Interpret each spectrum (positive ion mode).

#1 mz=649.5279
over 20%: m/z 184.0733 [C5H15NO4P+]
up to 20%: m/z 185.0769,211.9671
Result: Likely formula C35H73N2O6P ([M+H]+, ion C35H74N2O6P+). Class: Sphingolipids. Confidence 0.99. Eluted at 3.4 min.

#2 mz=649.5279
over 20%: m/z 184.0734 [C5H15NO4P+],211.9616
up to 20%: m/z 185.0766
Result: Level 3: SM 30:0;O2 | C35H73N2O6P | [M+H]+. Eluted at 4.2 min.

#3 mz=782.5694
over 20%: m/z 505.3885 [C31H53O5+]
up to 20%: m/z 712.7438
Result: The ion is C44H81NO8P+. Class: Glycerophospholipids. Confidence 0.95. Eluted at 6.5 min.

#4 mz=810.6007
over 20%: m/z 184.0733 [C5H15NO4P+]
up to 20%: m/z 712.2710,713.1757,506.0279,182.2360,159.1907,95.8673,776.5193,357.7907,111.9466
Result: Level 3: PC 38:4 | C46H84NO8P | [M+H]+. Eluted at 7.2 min.

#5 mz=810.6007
over 20%: m/z 184.0733 [C5H15NO4P+]
up to 20%: m/z 712.5029 [C40H73O8P+•],62.0838,515.2829,540.7736,505.9929,351.3039 [C26H39+],109.0296,206.8150,412.9318
Result: Fragments are those of a phosphatidylcholine. Mass fits PC 38:4, C46H84NO8P, as [M+H]+. Eluted at 7.6 min.

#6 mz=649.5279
over 20%: m/z 184.0735 [C5H15NO4P+],104.1073 [C5H14NO+]
up to 20%: m/z 185.0771,369.3461,510.1541,138.9462,51.9713,516.5931,64.8998,64.8862
Result: Lipid: SM 30:0;O2 (C35H73N2O6P, [M+H]+). Eluted at 7.9 min.

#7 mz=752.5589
over 20%: m/z 184.0734 [C5H15NO4P+]
up to 20%: m/z 262.9070,360.8840,59.0736,341.1238,222.0888 [C8H17NO4P+]
Result: Best ion formula, uncertain: C43H79NO7P+. Confidence 0.79. Eluted at 9.0 min.

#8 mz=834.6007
over 20%: m/z 211.9030,184.0732 [C5H15NO4P+],211.9176,211.9277,211.9465,211.9377,211.9552
up to 20%: m/z 211.9641,338.3433,238.9179
Result: PC 40:6, C48H84NO8P, [M+H]+; phosphatidylcholine by its class-specific fragments. Eluted at 9.3 min.

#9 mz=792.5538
over 20%: m/z 184.0733 [C5H15NO4P+],792.5656,185.0769
up to 20%: m/z 186.0778
Result: The ion is C45H79NO8P+. Class: Glycerophospholipids. Confidence 0.95. Eluted at 9.5 min.

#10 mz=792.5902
over 20%: m/z 184.0733 [C5H15NO4P+],185.0768
up to 20%: m/z 186.0776,211.9109,672.4574
Result: ether phosphatidylcholine; PC O-38:6; C46H82NO7P; [M+H]+. Eluted at 9.5 min.

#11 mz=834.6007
over 20%: m/z 211.9100,184.0733 [C5H15NO4P+],211.8961
up to 20%: m/z 211.9472,211.9386,211.9299,211.9201,211.9556,211.8870,698.4728
Result: Lipid: PC 40:6 (C48H84NO8P, [M+H]+). Eluted at 9.7 min.

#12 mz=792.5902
over 20%: m/z 672.5128 [C41H71NO4P+ (C5H12O3 lost)],184.0733 [C5H15NO4P+],613.4388,211.9102
up to 20%: m/z 211.9411,211.9500,211.9319,211.8956,211.9221,185.0768
Result: ether phosphatidylcholine; PC O-38:6; C46H82NO7P; [M+H]+. Eluted at 9.9 min.

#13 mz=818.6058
over 20%: m/z 184.0733 [C5H15NO4P+],524.8065
up to 20%: m/z 506.7947
Result: Level 3: PC O-40:7 | C48H84NO7P | [M+H]+. Eluted at 10.7 min.

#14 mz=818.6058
over 20%: m/z 184.0732 [C5H15NO4P+],211.8935,211.9073
up to 20%: m/z 758.5666,211.9413,211.9249
Result: Lipid: PC O-40:7 (C48H84NO7P, [M+H]+). Eluted at 11.7 min.

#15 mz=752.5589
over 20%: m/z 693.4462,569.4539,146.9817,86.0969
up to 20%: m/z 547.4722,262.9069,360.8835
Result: Not annotated. Eluted at 12.1 min.

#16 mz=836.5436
over 20%: m/z 651.5348,184.0734,578.5205
up to 20%: m/z 712.8521,116.0710 [C5H10NO2+]
Result: phosphatidylserine; PS 40:6; C46H78NO10P; [M+H]+. Eluted at 12.3 min.

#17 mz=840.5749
over 20%: m/z 651.5342,580.5283,578.5222,579.5253
up to 20%: m/z 341.3050 [C21H41O3+],577.5189 [C37H69O4+]
Result: Level 3: PG 40:6 | C46H79O10P | [M+NH4]+. Eluted at 12.4 min.

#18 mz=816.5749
over 20%: m/z 627.5343 [C41H71O4+ (C3H12NO6P lost)],341.3047 [C21H41O3+]
up to 20%: m/z 718.4470,184.0733
Result: phosphatidylglycerol (or its isomer BMP); PG 38:4; C44H79O10P; [M+NH4]+. Eluted at 12.8 min.

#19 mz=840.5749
over 20%: m/z 651.5346,742.4470
up to 20%: m/z 580.5279,655.5430 [C39H76O5P+ (C7H7NO5 lost)],712.8387,653.5403
Result: Level 3: PG 40:6 | C46H79O10P | [M+NH4]+. Eluted at 12.8 min.

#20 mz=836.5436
over 20%: m/z 651.5344,184.0735,578.5223,116.0709 [C5H10NO2+]
up to 20%: m/z 738.5039,207.9980,577.5201 [C37H69O4+],341.3049 [C21H41O3+]
Result: Fragments are those of a phosphatidylserine. Mass fits PS 40:6, C46H78NO10P, as [M+H]+. Eluted at 13.4 min.

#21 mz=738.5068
over 20%: m/z 164.0083 [C2H8NNaO4P+],738.5041 [C39H74NNaO8P+ (precursor)],597.4852 [C37H66NaO4+ (C2H8NO4P lost)],695.4619 [C37H69NaO8P+ (C2H5N lost)]
up to 20%: m/z 575.5033 [C37H67O4+ (C2H7NNaO4P lost)],120.9663
Result: Likely formula C39H74NO8P ([M+Na]+, ion C39H74NNaO8P+). Class: Glycerophospholipids. Confidence 0.94. Eluted at 13.4 min.

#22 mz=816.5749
over 20%: m/z 627.5343 [C41H71O4+ (C3H12NO6P lost)],603.5338 [C39H71O4+],184.0735 [C5H15NO4P+],116.0708 [C5H10NO2+],341.3050 [C21H41O3+]
up to 20%: m/z 713.0151,631.5463,712.9531,718.4468,738.6908
Result: The ion is C44H83NO10P+. Class: Glycerophospholipids. Confidence 0.91. Eluted at 13.4 min.

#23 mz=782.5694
over 20%: m/z 782.5664 [C42H82NNaO8P+ (precursor)],723.4930 [C39H73NaO8P+ (C3H9N lost)],599.5007 [C37H68NaO4+ (C5H14NO4P lost)],146.9817 [C2H5NaO4P+],184.0733,86.0969 [C5H12N+]
up to 20%: m/z 593.5502,577.5190 [C37H69O4+]
Result: Lipid PC 34:1 (C42H82NO8P, [M+Na]+); chains and positions are not fixed. Confidence 0.94. Eluted at 14.5 min.

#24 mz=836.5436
over 20%: m/z 184.0733 [C5H15NO4P+],185.0768
up to 20%: m/z 211.8896,651.5339,186.0778,211.9032
Result: Likely formula C46H78NO10P ([M+H]+, ion C46H79NO10P+). Class: Glycerophospholipids. Confidence 0.97. Eluted at 14.8 min.

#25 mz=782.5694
over 20%: m/z 184.0733,782.5684 [C42H82NNaO8P+ (precursor)],723.4926 [C39H73NaO8P+ (C3H9N lost)],599.5007 [C37H68NaO4+ (C5H14NO4P lost)]
up to 20%: m/z 146.9819 [C2H5NaO4P+],86.0969 [C5H12N+],577.5181,663.4529,102.0917 [C5H12NO+],607.3886
Result: The ion is C42H82NNaO8P+. Class: Glycerophospholipids. Confidence 0.97. Eluted at 15.2 min.

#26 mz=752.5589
over 20%: m/z 361.2736 [C23H37O3+],392.2923 [C20H43NO4P+]
up to 20%: m/z 262.9069,360.8836,203.1796 [C15H23+],611.5408 [C41H71O3+ (C2H8NO4P lost)],269.2268 [C20H29+]
Result: Lipid PE O-38:5 (C43H78NO7P, [M+H]+); chains and positions are not fixed. Confidence 0.95. Eluted at 15.8 min.

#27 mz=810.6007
over 20%: m/z 184.0733,810.5979 [C44H86NNaO8P+ (precursor)],751.5248 [C41H77NaO8P+ (C3H9N lost)]
up to 20%: m/z 627.5316 [C39H72NaO4+ (C5H14NO4P lost)],146.9816 [C2H5NaO4P+],86.0968 [C5H12N+]
Result: The ion is C44H86NNaO8P+. Class: Glycerophospholipids. Confidence 0.95. Eluted at 16.5 min.

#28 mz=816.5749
over 20%: m/z 184.0734 [C5H15NO4P+],185.0768,186.0777
Result: Lipid PS 38:2 (C44H82NO10P, [M+H]+); chains and positions are not fixed. Confidence 0.95. Eluted at 17.9 min.

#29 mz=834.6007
over 20%: m/z 563.4674 [C35H63O5+],547.4722 [C35H63O4+],545.4568 [C35H61O4+],184.0735 [C5H15NO4P+],465.3565 [C28H49O5+]
up to 20%: m/z 540.7769,712.3181,311.2584 [C19H35O3+],449.3629 [C28H49O4+],235.2060 [C16H27O+]
Result: Likely formula C48H84NO8P ([M+H]+, ion C48H85NO8P+). Class: Glycerophospholipids. Confidence 0.92. Eluted at 20.9 min.

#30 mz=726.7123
over 20%: m/z 369.3516 [C27H45+],680.7211
up to 20%: m/z 712.9920,712.9268,237.0145,110.9636,474.0447,326.8718,79.9294,316.1526
Result: Lipid: CE 22:0 (C49H88O2, [M+NH4]+). Eluted at 25.6 min.

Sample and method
Organism: Saccharomyces cerevisiae
MS platform: Q Exactive
Method: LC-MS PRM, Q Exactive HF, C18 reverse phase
Material: yeast lipid extract spiked with target lipid standards
Dataset: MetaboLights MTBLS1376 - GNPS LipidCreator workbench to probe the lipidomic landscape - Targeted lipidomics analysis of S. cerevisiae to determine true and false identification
Keywords: GNPS Metabolomics MetaboLights
